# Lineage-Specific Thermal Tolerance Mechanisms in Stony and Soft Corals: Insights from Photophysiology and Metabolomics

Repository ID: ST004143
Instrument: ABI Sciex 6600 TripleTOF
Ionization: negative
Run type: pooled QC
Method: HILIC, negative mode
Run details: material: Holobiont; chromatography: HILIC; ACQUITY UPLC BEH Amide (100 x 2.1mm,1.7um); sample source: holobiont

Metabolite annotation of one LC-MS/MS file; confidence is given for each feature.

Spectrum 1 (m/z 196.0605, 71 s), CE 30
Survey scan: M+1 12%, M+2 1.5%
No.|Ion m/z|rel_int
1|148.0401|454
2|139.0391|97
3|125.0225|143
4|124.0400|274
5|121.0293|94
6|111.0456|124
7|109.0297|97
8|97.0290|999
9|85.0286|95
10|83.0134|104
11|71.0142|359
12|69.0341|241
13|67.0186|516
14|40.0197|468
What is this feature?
Main product ions: 97.0290 C5H5O2-, 67.0186 C4H3O-. Ion formula C9H10NO4-; adduct and structure open. (p = 0.94)

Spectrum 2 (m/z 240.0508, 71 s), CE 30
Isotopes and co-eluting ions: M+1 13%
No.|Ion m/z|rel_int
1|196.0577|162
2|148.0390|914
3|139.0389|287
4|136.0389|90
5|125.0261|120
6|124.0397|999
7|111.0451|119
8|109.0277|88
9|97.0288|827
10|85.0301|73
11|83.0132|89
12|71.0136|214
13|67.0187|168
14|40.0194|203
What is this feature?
Ion formula C10H10NO6-; adduct and structure open. (p = 0.93)

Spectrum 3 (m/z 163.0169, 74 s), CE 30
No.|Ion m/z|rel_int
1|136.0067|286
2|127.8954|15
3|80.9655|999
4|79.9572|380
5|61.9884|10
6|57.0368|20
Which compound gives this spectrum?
Peaks explained: 136.0067 C3H6NO3S-, 80.9655 HO3S-. Ion C4H7N2O3S-, likely [M-H]- of C4H8N2O3S; structure open. (p = 1.00).
Structure candidates for C4H8N2O3S [M-H]-, most likely first: 24% 2-(cyanomethylamino)ethanesulfonic acid, N#CCNCCS(=O)(=O)O; 4% N#CC(N)CCS(=O)(=O)O (in silico); 72% not listed

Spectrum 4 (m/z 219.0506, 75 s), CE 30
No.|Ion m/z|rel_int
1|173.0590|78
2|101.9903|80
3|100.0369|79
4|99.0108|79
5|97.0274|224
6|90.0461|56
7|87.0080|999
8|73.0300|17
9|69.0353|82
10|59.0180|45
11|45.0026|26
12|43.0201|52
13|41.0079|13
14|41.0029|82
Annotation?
Ion C8H11O7-, likely [M-H]- of C8H12O7; structure open. (p = 0.94)

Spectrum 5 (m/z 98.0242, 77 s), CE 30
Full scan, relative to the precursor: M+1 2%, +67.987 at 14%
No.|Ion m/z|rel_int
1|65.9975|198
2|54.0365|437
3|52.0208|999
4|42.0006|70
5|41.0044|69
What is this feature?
Ion formula C4H4NO2-; adduct and structure open. (p = 0.99)

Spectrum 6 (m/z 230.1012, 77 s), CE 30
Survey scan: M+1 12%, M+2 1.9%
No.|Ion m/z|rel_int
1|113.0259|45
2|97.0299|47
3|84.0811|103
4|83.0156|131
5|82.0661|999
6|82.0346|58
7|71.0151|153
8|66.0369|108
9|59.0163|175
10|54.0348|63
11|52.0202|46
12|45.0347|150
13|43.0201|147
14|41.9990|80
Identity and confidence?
Ion C10H16NO5-, likely [M-H]- of C10H17NO5; structure open. (p = 0.95).
Structure candidates for C10H17NO5 [M-H]-, most likely first: 19% CCOC(=O)C(=O)NC(CC(C)C)C(=O)O (in silico); 81% not listed

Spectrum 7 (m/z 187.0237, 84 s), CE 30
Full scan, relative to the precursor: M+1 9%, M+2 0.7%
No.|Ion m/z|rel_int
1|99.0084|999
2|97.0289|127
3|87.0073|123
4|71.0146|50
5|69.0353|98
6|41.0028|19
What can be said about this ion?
Fragments: 99.0084 C4H3O3-, 97.0289 C5H5O2-, 87.0073 C3H3O3-, 71.0146 C3H3O2-, 69.0353 C4H5O-. Ion formula C7H7O6-; adduct and structure open. (p = 1.00)

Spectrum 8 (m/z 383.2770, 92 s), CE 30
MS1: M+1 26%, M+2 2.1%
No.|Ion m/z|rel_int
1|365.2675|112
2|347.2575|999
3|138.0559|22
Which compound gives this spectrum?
Ion C22H39O5-, likely [M-H]- of C22H40O5; structure open. (p = 0.92).
Structure candidates for C22H40O5 [M-H]-, most likely first: 7% CCCCC(C)(O)CC=CC1C(O)CC(=O)C1CCCCCCC(O)CO; 4% CCCCC(C)CC(O)CCC1C(O)CC(=O)C1CCCCCCC(=O)O (in silico); 89% not listed
